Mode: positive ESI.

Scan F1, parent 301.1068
moz 57.071 | ab 4; moz 67.055 | ab 33 | ann C5H7+; moz 69.071 | ab 7 | ann C5H9+; moz 71.086 | ab 9 | ann C5H11+; moz 81.071 | ab 6 | ann C6H9+; moz 83.086 | ab 6 | ann C6H11+; moz 86.097 | ab 4; moz 89.061 | ab 32; moz 95.050 | ab 97 | ann C6H7O+; moz 95.086 | ab 9 | ann C7H11+; moz 97.102 | ab 3; moz 102.092 | ab 8; moz 105.070 | ab 14 | ann C8H9+; moz 109.102 | ab 6; moz 111.044 | ab 4; moz 120.082 | ab 13; moz 121.102 | ab 4; moz 123.117 | ab 8; moz 133.087 | ab 19; moz 139.075 | ab 8 | ann C8H11O2+; moz 187.112 | ab 9 | ann C13H15O+; moz 190.086 | ab 18; moz 191.035 | ab 10 | ann C10H7O4+; moz 205.050 | ab 18 | ann C11H9O4+ loss of C6H8O; moz 207.066 | ab 34 | ann C11H11O4+ loss of C6H6O; moz 227.107 | ab 8 | ann C15H15O2+ loss of C2H2O3; moz 233.117 | ab 3; moz 245.116 | ab 6; moz 246.149 | ab 15; moz 255.101 | ab 15 | ann C16H15O3+ loss of CH2O2; moz 257.117 | ab 8 | ann C16H17O3+ loss of CO2; moz 261.122 | ab 27; moz 273.112 | ab 10 | ann C16H17O4+ loss of CO; moz 282.280 | ab 3; moz 283.098 | ab 12 | ann C17H15O4+ loss of H2O; moz 301.107 | ab 100 | ann C17H17O5+ (precursor)
Identity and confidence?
C17H17O5+ fits the precursor and fragments; [M+H]+ of C17H16O5. Structure not assigned. RT 846 s.

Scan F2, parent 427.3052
moz 57.071 | ab 46 | ann C4H9+; moz 69.034 | ab 5 | ann C4H5O+; moz 73.066 | ab 4 | ann C4H9O+; moz 81.071 | ab 6 | ann C6H9+; moz 86.097 | ab 5; moz 87.045 | ab 5 | ann C4H7O2+; moz 89.061 | ab 100; moz 90.064 | ab 5; moz 93.071 | ab 7 | ann C7H9+; moz 95.087 | ab 5 | ann C7H11+; moz 100.113 | ab 8; moz 101.061 | ab 6 | ann C5H9O2+; moz 105.071 | ab 15 | ann C8H9+; moz 107.086 | ab 5 | ann C8H11+; moz 109.102 | ab 4 | ann C8H13+; moz 121.065 | ab 72 | ann C8H9O+; moz 122.068 | ab 5; moz 127.076 | ab 12 | ann C7H11O2+; moz 129.055 | ab 5 | ann C6H9O3+; moz 133.086 | ab 50; moz 147.081 | ab 10 | ann C10H11O+; moz 151.112 | ab 4 | ann C10H15O+; moz 165.091 | ab 50 | ann C10H13O2+; moz 166.094 | ab 6; moz 177.112 | ab 6; moz 209.117 | ab 12 | ann C12H17O3+; moz 233.190 | ab 22 | ann C16H25O+; moz 244.102 | ab 5; moz 245.098 | ab 24; moz 277.217 | ab 17 | ann C18H29O2+; moz 278.218 | ab 5; moz 311.295 | ab 9 | ann C20H39O2+; moz 315.179 | ab 7; moz 339.268 | ab 9; moz 357.280 | ab 8; moz 385.092 | ab 10
Annotation?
Likely formula C24H42O6 ([M+H]+, ion C24H43O6+). (p = 0.91). RT 846 s.
Candidates for C24H42O6 [M+H]+, with the chance of each: 43% CC(C)(C)CC(C)(C)c1ccc(OCCOCCOCCOCCOCCO)cc1; 57% none of these

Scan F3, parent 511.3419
moz 57.071 | ab 9 | ann C4H9+; moz 59.050 | ab 4 | ann C3H7O+; moz 71.086 | ab 8 | ann C5H11+; moz 83.087 | ab 4 | ann C6H11+; moz 85.102 | ab 10 | ann C6H13+; moz 87.045 | ab 4 | ann C4H7O2+; moz 89.061 | ab 10; moz 95.086 | ab 3; moz 100.113 | ab 7; moz 101.061 | ab 4 | ann C5H9O2+; moz 105.071 | ab 100 | ann C8H9+; moz 106.074 | ab 9; moz 115.076 | ab 3; moz 130.160 | ab 7; moz 133.087 | ab 6; moz 135.081 | ab 20 | ann C9H11O+; moz 137.060 | ab 8 | ann C8H9O2+; moz 213.128 | ab 7 | ann C15H17O+; moz 227.084 | ab 6; moz 227.143 | ab 4; moz 239.107 | ab 3; moz 253.160 | ab 4 | ann C18H21O+; moz 313.196 | ab 4; moz 317.226 | ab 8 | ann C24H29+; moz 331.207 | ab 3; moz 335.237 | ab 21 | ann C24H31O+; moz 336.241 | ab 5; moz 353.248 | ab 17 | ann C24H33O2+; moz 354.251 | ab 4; moz 368.324 | ab 4; moz 369.333 | ab 4; moz 371.260 | ab 3; moz 377.065 | ab 3; moz 405.059 | ab 8; moz 457.310 | ab 8 | ann C32H41O2+ loss of 3 H2O; moz 475.320 | ab 4
Best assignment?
Likely formula C32H46O5 ([M+H]+, ion C32H47O5+). Class: Steroids and steroid derivatives. (p = 0.99). RT 849 s.

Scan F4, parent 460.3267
moz 57.071 | ab 39 | ann C4H9+; moz 67.055 | ab 48 | ann C5H7+; moz 69.035 | ab 48 | ann C4H5O+; moz 69.071 | ab 24 | ann C5H9+; moz 71.087 | ab 63 | ann C5H11+; moz 73.029 | ab 51 | ann C3H5O2+; moz 81.034 | ab 54 | ann C5H5O+; moz 81.071 | ab 80 | ann C6H9+; moz 83.087 | ab 35 | ann C6H11+; moz 85.029 | ab 45 | ann C4H5O2+; moz 86.097 | ab 23; moz 87.045 | ab 23 | ann C4H7O2+; moz 89.061 | ab 100; moz 95.086 | ab 80 | ann C7H11+; moz 97.029 | ab 57 | ann C5H5O2+; moz 97.102 | ab 21 | ann C7H13+; moz 99.045 | ab 21 | ann C5H7O2+; moz 105.070 | ab 84 | ann C8H9+; moz 107.086 | ab 22 | ann C8H11+; moz 109.029 | ab 59 | ann C6H5O2+; moz 109.102 | ab 54 | ann C8H13+; moz 121.065 | ab 37 | ann C8H9O+; moz 121.102 | ab 37 | ann C9H13+; moz 123.117 | ab 35 | ann C9H15+; moz 127.039 | ab 61 | ann C6H7O3+; moz 133.087 | ab 52; moz 133.102 | ab 21 | ann C10H13+; moz 135.117 | ab 24 | ann C10H15+; moz 137.133 | ab 21 | ann C10H17+; moz 147.117 | ab 25 | ann C11H15+; moz 149.133 | ab 25 | ann C11H17+; moz 161.133 | ab 31 | ann C12H17+; moz 163.148 | ab 23 | ann C12H19+; moz 245.228 | ab 25 | ann C18H29+; moz 263.237 | ab 61 | ann C18H31O+; moz 407.280 | ab 25 | ann C24H39O5+ loss of 2 H2O + NH3
Which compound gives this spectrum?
The ion is C24H46NO7+. (p = 1.00). RT 849 s.

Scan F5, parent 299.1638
moz 81.071 | ab 4 | ann C6H9+; moz 83.087 | ab 3 | ann C6H11+; moz 89.061 | ab 11; moz 95.050 | ab 4 | ann C6H7O+; moz 95.086 | ab 7 | ann C7H11+; moz 97.066 | ab 6 | ann C6H9O+; moz 105.071 | ab 5 | ann C8H9+; moz 107.086 | ab 4 | ann C8H11+; moz 109.029 | ab 23 | ann C6H5O2+; moz 109.102 | ab 5 | ann C8H13+; moz 111.045 | ab 4 | ann C6H7O2+; moz 121.101 | ab 4 | ann C9H13+; moz 125.060 | ab 19 | ann C7H9O2+; moz 133.087 | ab 6; moz 135.081 | ab 9 | ann C9H11O+; moz 161.096 | ab 13 | ann C11H13O+; moz 163.076 | ab 10 | ann C10H11O2+; moz 187.112 | ab 9 | ann C13H15O+; moz 189.128 | ab 22 | ann C13H17O+; moz 200.120 | ab 5; moz 201.128 | ab 68 | ann C14H17O+ loss of C5H6O2; moz 202.131 | ab 11; moz 211.112 | ab 4 | ann C15H15O+ loss of C4H8O2; moz 217.122 | ab 21 | ann C14H17O2+ loss of C5H6O; moz 218.126 | ab 4; moz 225.127 | ab 11 | ann C16H17O+ loss of C3H6O2; moz 226.132 | ab 4; moz 238.135 | ab 6; moz 239.143 | ab 6 | ann C17H19O+ loss of C2H4O2; moz 253.159 | ab 25 | ann C18H21O+ loss of CH2O2; moz 254.163 | ab 5; moz 266.130 | ab 17 | ann C18H18O2+•; moz 267.133 | ab 3; moz 281.154 | ab 27 | ann C19H21O2+ loss of H2O; moz 282.157 | ab 6; moz 299.164 | ab 100 | ann C19H23O3+ (precursor)
Best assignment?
The ion is C19H23O3+. (p = 1.00). RT 851 s.

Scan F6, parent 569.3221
moz 134.097 | ab 100 | ann C9H12N+; moz 135.100 | ab 9; moz 234.149 | ab 13 | ann C14H20NO2+; moz 262.144 | ab 11 | ann C15H20NO3+; moz 263.147 | ab 2; moz 355.263 | ab 3
What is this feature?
The ion is C32H45N2O7+. Another ion of the same compound would help confirm this. (p = 0.90). RT 853 s.

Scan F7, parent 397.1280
moz 57.071 | ab 3; moz 83.086 | ab 2; moz 100.113 | ab 4; moz 101.097 | ab 3; moz 165.055 | ab 24 | ann C9H9O3+; moz 165.091 | ab 20 | ann C10H13O2+; moz 166.058 | ab 3; moz 166.095 | ab 2; moz 175.076 | ab 34 | ann C11H11O2+; moz 176.079 | ab 4; moz 191.034 | ab 3; moz 199.073 | ab 3; moz 203.071 | ab 100 | ann C12H11O3+; moz 204.074 | ab 14; moz 231.065 | ab 33 | ann C13H11O4+; moz 232.069 | ab 5; moz 233.081 | ab 4; moz 337.107 | ab 5 | ann C20H17O5+ loss of C2H4O2; moz 351.123 | ab 5 | ann C21H19O5+ loss of CH2O2; moz 353.138 | ab 7 | ann C21H21O5+ loss of CO2; moz 379.118 | ab 5 | ann C22H19O6+ loss of H2O
What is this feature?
The ion is C22H21O7+. (p = 0.99). RT 857 s.

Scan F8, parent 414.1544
moz 57.071 | ab 4; moz 71.086 | ab 4 | ann C5H11+; moz 73.029 | ab 8 | ann C3H5O2+; moz 73.066 | ab 3; moz 87.045 | ab 4; moz 89.061 | ab 23 | ann C4H9O2+; moz 95.086 | ab 3; moz 100.113 | ab 9; moz 105.070 | ab 11 | ann C8H9+; moz 115.076 | ab 3; moz 133.086 | ab 10 | ann C6H13O3+; moz 135.117 | ab 3; moz 165.055 | ab 26 | ann C9H9O3+; moz 165.091 | ab 23 | ann C10H13O2+; moz 170.044 | ab 4; moz 175.075 | ab 13 | ann C11H11O2+; moz 185.133 | ab 3; moz 203.071 | ab 100 | ann C12H11O3+; moz 204.074 | ab 14; moz 211.113 | ab 6 | ann C15H15O+; moz 213.127 | ab 10 | ann C15H17O+; moz 231.065 | ab 75 | ann C13H11O4+; moz 232.069 | ab 10; moz 239.107 | ab 15 | ann C16H15O2+; moz 240.110 | ab 3; moz 241.121 | ab 4; moz 259.060 | ab 3; moz 277.071 | ab 18 | ann C14H13O6+; moz 336.161 | ab 7 | ann C21H22NO3+ loss of CH2O4; moz 337.106 | ab 4; moz 351.123 | ab 5 | ann C21H19O5+ loss of CH5NO2; moz 353.138 | ab 12 | ann C21H21O5+ loss of CH3NO2; moz 354.139 | ab 3; moz 355.189 | ab 5; moz 379.117 | ab 8 | ann C22H19O6+ loss of H2O + NH3; moz 397.130 | ab 6 | ann C22H21O7+ loss of NH3
What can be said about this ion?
Likely formula C22H20O7 ([M+NH4]+, ion C22H24NO7+). (p = 0.90). RT 857 s.

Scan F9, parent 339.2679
moz 57.071 | ab 5 | ann C4H9+; moz 60.045 | ab 3; moz 67.055 | ab 3; moz 69.071 | ab 4 | ann C5H9+; moz 81.071 | ab 6 | ann C6H9+; moz 83.086 | ab 5 | ann C6H11+; moz 86.061 | ab 6; moz 89.061 | ab 6; moz 95.086 | ab 8 | ann C7H11+; moz 97.102 | ab 3; moz 101.060 | ab 3; moz 105.071 | ab 100 | ann C8H9+; moz 107.086 | ab 4; moz 109.029 | ab 3; moz 109.102 | ab 5 | ann C8H13+; moz 119.086 | ab 6 | ann C9H11+; moz 121.065 | ab 7 | ann C8H9O+; moz 121.101 | ab 4; moz 123.117 | ab 3; moz 125.096 | ab 4; moz 133.102 | ab 4 | ann C10H13+; moz 135.117 | ab 5 | ann C10H15+; moz 147.117 | ab 3; moz 149.132 | ab 3; moz 161.133 | ab 3; moz 165.091 | ab 4; moz 169.086 | ab 9; moz 201.128 | ab 3; moz 203.180 | ab 4 | ann C15H23+; moz 223.133 | ab 4; moz 227.179 | ab 3; moz 256.263 | ab 3; moz 299.164 | ab 7; moz 321.258 | ab 19 | ann C24H33+ loss of H2O; moz 322.261 | ab 5; moz 339.268 | ab 30 | ann C24H35O+ (precursor)
Identity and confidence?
Best ion formula, uncertain: C24H35O+. (p = 0.88). RT 858 s.

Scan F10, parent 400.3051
moz 55.055 | ab 5 | ann C4H7+; moz 57.071 | ab 66 | ann C4H9+; moz 58.074 | ab 4; moz 73.030 | ab 4; moz 83.086 | ab 12 | ann C6H11+; moz 87.045 | ab 4; moz 89.061 | ab 97; moz 95.087 | ab 3; moz 98.985 | ab 5; moz 100.113 | ab 6; moz 101.097 | ab 20 | ann C6H13O+; moz 105.070 | ab 4; moz 121.065 | ab 69 | ann C8H9O+; moz 122.069 | ab 7; moz 133.086 | ab 53; moz 134.090 | ab 3; moz 143.011 | ab 8; moz 147.081 | ab 10 | ann C10H11O+; moz 165.091 | ab 72 | ann C10H13O2+; moz 166.095 | ab 8; moz 177.113 | ab 11; moz 183.102 | ab 8 | ann C10H15O3+; moz 199.074 | ab 19; moz 203.071 | ab 4; moz 204.075 | ab 4; moz 205.075 | ab 3; moz 209.118 | ab 23 | ann C12H17O3+; moz 210.121 | ab 3; moz 227.127 | ab 6 | ann C12H19O4+; moz 233.190 | ab 10; moz 271.154 | ab 100 | ann C14H23O5+; moz 272.158 | ab 16; moz 277.216 | ab 13; moz 311.294 | ab 19 | ann C20H39O2+ loss of C2H3NO3; moz 312.298 | ab 5; moz 398.240 | ab 4
What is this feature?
The ion is C22H42NO5+. Class: Benzene and substituted derivatives. (p = 1.00). RT 859 s.

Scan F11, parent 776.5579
moz 55.055 | ab 6 | ann C4H7+; moz 57.035 | ab 6 | ann C3H5O+; moz 57.071 | ab 14 | ann C4H9+; moz 67.055 | ab 34 | ann C5H7+; moz 69.034 | ab 6 | ann C4H5O+; moz 69.071 | ab 19 | ann C5H9+; moz 71.086 | ab 17 | ann C5H11+; moz 79.055 | ab 26 | ann C6H7+; moz 81.071 | ab 36 | ann C6H9+; moz 83.086 | ab 15 | ann C6H11+; moz 87.045 | ab 14 | ann C4H7O2+; moz 89.061 | ab 100; moz 91.055 | ab 24 | ann C7H7+; moz 93.071 | ab 33 | ann C7H9+; moz 95.086 | ab 33 | ann C7H11+; moz 97.066 | ab 6 | ann C6H9O+; moz 105.070 | ab 19 | ann C8H9+; moz 107.086 | ab 16 | ann C8H11+; moz 109.102 | ab 14 | ann C8H13+; moz 117.070 | ab 11 | ann C9H9+; moz 119.086 | ab 18 | ann C9H11+; moz 120.967 | ab 15; moz 121.102 | ab 19 | ann C9H13+; moz 131.086 | ab 16 | ann C10H11+; moz 133.086 | ab 49; moz 133.102 | ab 13 | ann C10H13+; moz 135.081 | ab 5 | ann C9H11O+; moz 135.117 | ab 10 | ann C10H15+; moz 164.008 | ab 15; moz 177.112 | ab 11; moz 184.074 | ab 62 | ann C5H15NO4P+; moz 294.316 | ab 19 | ann C20H40N+; moz 307.299 | ab 10 | ann C21H39O+; moz 385.274 | ab 59; moz 386.278 | ab 13; moz 392.292 | ab 19 | ann C20H43NO4P+
What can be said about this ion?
The ion is C45H79NO7P+. Class: Glycerophospholipids. (p = 0.95). RT 860 s.

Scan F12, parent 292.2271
moz 71.087 | ab 7 | ann C5H11+; moz 86.061 | ab 8 | ann C4H8NO+; moz 95.086 | ab 2; moz 105.071 | ab 56 | ann C8H9+; moz 106.074 | ab 4; moz 233.190 | ab 100 | ann C16H25O+ loss of C2H5NO; moz 234.193 | ab 20
What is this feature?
The ion is C18H30NO2+. (p = 0.99). RT 861 s.

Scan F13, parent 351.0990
moz 57.071 | ab 3; moz 67.055 | ab 3; moz 69.071 | ab 4; moz 71.087 | ab 4 | ann C5H11+; moz 73.066 | ab 3; moz 77.043 | ab 4; moz 81.071 | ab 5 | ann C6H9+; moz 83.087 | ab 4 | ann C6H11+; moz 85.102 | ab 3; moz 87.045 | ab 4 | ann C4H7O2+; moz 89.061 | ab 4; moz 91.058 | ab 9; moz 93.038 | ab 9; moz 95.087 | ab 10 | ann C7H11+; moz 100.113 | ab 3; moz 101.061 | ab 8 | ann C5H9O2+; moz 105.070 | ab 100 | ann C8H9+; moz 106.074 | ab 7; moz 107.086 | ab 4; moz 109.102 | ab 4 | ann C8H13+; moz 115.076 | ab 7 | ann C6H11O2+; moz 119.086 | ab 23 | ann C9H11+; moz 120.089 | ab 3; moz 121.065 | ab 34 | ann C8H9O+; moz 121.102 | ab 3; moz 135.118 | ab 4; moz 161.060 | ab 8 | ann C10H9O2+; moz 161.134 | ab 4; moz 201.091 | ab 3; moz 213.127 | ab 4; moz 216.066 | ab 25; moz 255.138 | ab 4 | ann C17H19O2+ loss of C2HKO2; moz 293.153 | ab 3; moz 306.907 | ab 4; moz 325.071 | ab 3; moz 349.185 | ab 4
Identity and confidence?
Likely formula C19H20O4 ([M+K]+, ion C19H20KO4+). (p = 0.94). RT 870 s.

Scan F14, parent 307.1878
moz 55.055 | ab 3 | ann C4H7+; moz 57.071 | ab 5 | ann C4H9+; moz 59.050 | ab 8 | ann C3H7O+; moz 69.071 | ab 2; moz 71.087 | ab 6 | ann C5H11+; moz 73.066 | ab 15 | ann C4H9O+; moz 81.071 | ab 2 | ann C6H9+; moz 83.086 | ab 2 | ann C6H11+; moz 86.097 | ab 2; moz 89.060 | ab 8; moz 95.086 | ab 6 | ann C7H11+; moz 97.102 | ab 3 | ann C7H13+; moz 101.061 | ab 53 | ann C5H9O2+; moz 105.071 | ab 14 | ann C8H9+; moz 107.086 | ab 2 | ann C8H11+; moz 109.102 | ab 3 | ann C8H13+; moz 115.076 | ab 2; moz 119.086 | ab 2; moz 121.102 | ab 2; moz 123.118 | ab 2; moz 133.102 | ab 5 | ann C10H13+; moz 135.118 | ab 2; moz 147.117 | ab 3 | ann C11H15+; moz 151.097 | ab 3 | ann C6H15O4+; moz 159.116 | ab 2; moz 175.112 | ab 7; moz 193.122 | ab 2; moz 213.128 | ab 3; moz 215.893 | ab 2; moz 223.064 | ab 2; moz 265.075 | ab 2; moz 273.136 | ab 2; moz 289.110 | ab 3; moz 291.126 | ab 3; moz 292.098 | ab 2; moz 307.189 | ab 100 | ann C16H28NaO4+ (precursor)
Identity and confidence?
The ion is C16H28NaO4+. Another ion of the same compound would help confirm this. (p = 0.94). RT 870 s.

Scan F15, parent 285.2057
moz 55.055 | ab 6 | ann C4H7+; moz 57.071 | ab 4 | ann C4H9+; moz 60.045 | ab 4; moz 67.055 | ab 13 | ann C5H7+; moz 69.071 | ab 18 | ann C5H9+; moz 71.087 | ab 13 | ann C5H11+; moz 73.029 | ab 3; moz 73.066 | ab 5 | ann C4H9O+; moz 81.071 | ab 91 | ann C6H9+; moz 82.074 | ab 5; moz 83.086 | ab 19 | ann C6H11+; moz 85.102 | ab 3; moz 89.061 | ab 7; moz 93.070 | ab 3; moz 95.086 | ab 87 | ann C7H11+; moz 96.090 | ab 7; moz 97.102 | ab 8 | ann C7H13+; moz 100.113 | ab 3; moz 101.060 | ab 4; moz 105.070 | ab 7 | ann C8H9+; moz 107.086 | ab 3; moz 109.102 | ab 100 | ann C8H13+; moz 110.105 | ab 8; moz 121.101 | ab 3; moz 123.117 | ab 23 | ann C9H15+; moz 135.117 | ab 3; moz 137.133 | ab 2; moz 149.133 | ab 5 | ann C11H17+; moz 155.143 | ab 4 | ann C10H19O+; moz 165.164 | ab 14 | ann C12H21+; moz 193.087 | ab 6; moz 223.205 | ab 3; moz 245.129 | ab 3; moz 251.200 | ab 8; moz 269.212 | ab 4; moz 283.188 | ab 5
Annotation?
Likely formula C16H28O4 ([M+H]+, ion C16H29O4+). (p = 0.99). RT 870 s.

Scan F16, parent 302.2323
moz 55.055 | ab 4 | ann C4H7+; moz 57.071 | ab 3; moz 67.055 | ab 11 | ann C5H7+; moz 69.071 | ab 16 | ann C5H9+; moz 71.087 | ab 10 | ann C5H11+; moz 81.071 | ab 91 | ann C6H9+; moz 82.074 | ab 6; moz 83.086 | ab 18 | ann C6H11+; moz 85.102 | ab 4 | ann C6H13+; moz 89.061 | ab 12; moz 93.071 | ab 2; moz 95.086 | ab 83 | ann C7H11+; moz 96.090 | ab 6; moz 97.102 | ab 9 | ann C7H13+; moz 102.092 | ab 5; moz 105.070 | ab 9 | ann C8H9+; moz 109.102 | ab 100 | ann C8H13+; moz 110.105 | ab 9; moz 113.060 | ab 7 | ann C6H9O2+; moz 113.096 | ab 3; moz 120.081 | ab 9; moz 123.117 | ab 27 | ann C9H15+; moz 129.055 | ab 2; moz 133.086 | ab 5; moz 135.118 | ab 2; moz 139.076 | ab 2; moz 149.133 | ab 2; moz 153.127 | ab 4; moz 165.164 | ab 29 | ann C12H21+; moz 166.167 | ab 7; moz 213.149 | ab 2; moz 261.123 | ab 16
What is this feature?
Likely formula C16H28O4 ([M+NH4]+, ion C16H32NO4+). (p = 0.97). RT 871 s.

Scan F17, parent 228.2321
moz 57.071 | ab 4; moz 60.046 | ab 100 | ann C2H6NO+; moz 61.049 | ab 2; moz 69.071 | ab 3; moz 71.087 | ab 5 | ann C5H11+; moz 81.071 | ab 3; moz 83.087 | ab 3; moz 85.102 | ab 3; moz 86.061 | ab 6 | ann C4H8NO+; moz 86.097 | ab 16 | ann C5H12N+; moz 95.086 | ab 3; moz 109.102 | ab 3; moz 114.055 | ab 2; moz 119.976 | ab 5; moz 135.081 | ab 12; moz 137.133 | ab 3; moz 163.941 | ab 5; moz 163.965 | ab 5; moz 181.952 | ab 5; moz 186.222 | ab 3; moz 199.144 | ab 2; moz 228.233 | ab 6 | ann C14H30NO+ (precursor)
Annotation?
Likely formula C14H29NO ([M+H]+, ion C14H30NO+). (p = 0.96). RT 875 s.

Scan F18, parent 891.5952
moz 397.271 | ab 22 | ann C24H38NaO3+; moz 398.274 | ab 5; moz 457.292 | ab 100; moz 458.296 | ab 28; moz 459.299 | ab 3
Identity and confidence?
The ion is C52H84NaO10+. (p = 0.98). RT 886 s.

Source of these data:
Organism: Fusarium fujikuroi
MS platform: Q Exactive
Material: culture extract
Treatment: unconditioned medium control
Medium: low-nitrogen ICI medium (6 mM NH4NO3)
Project: Fusarium
Repository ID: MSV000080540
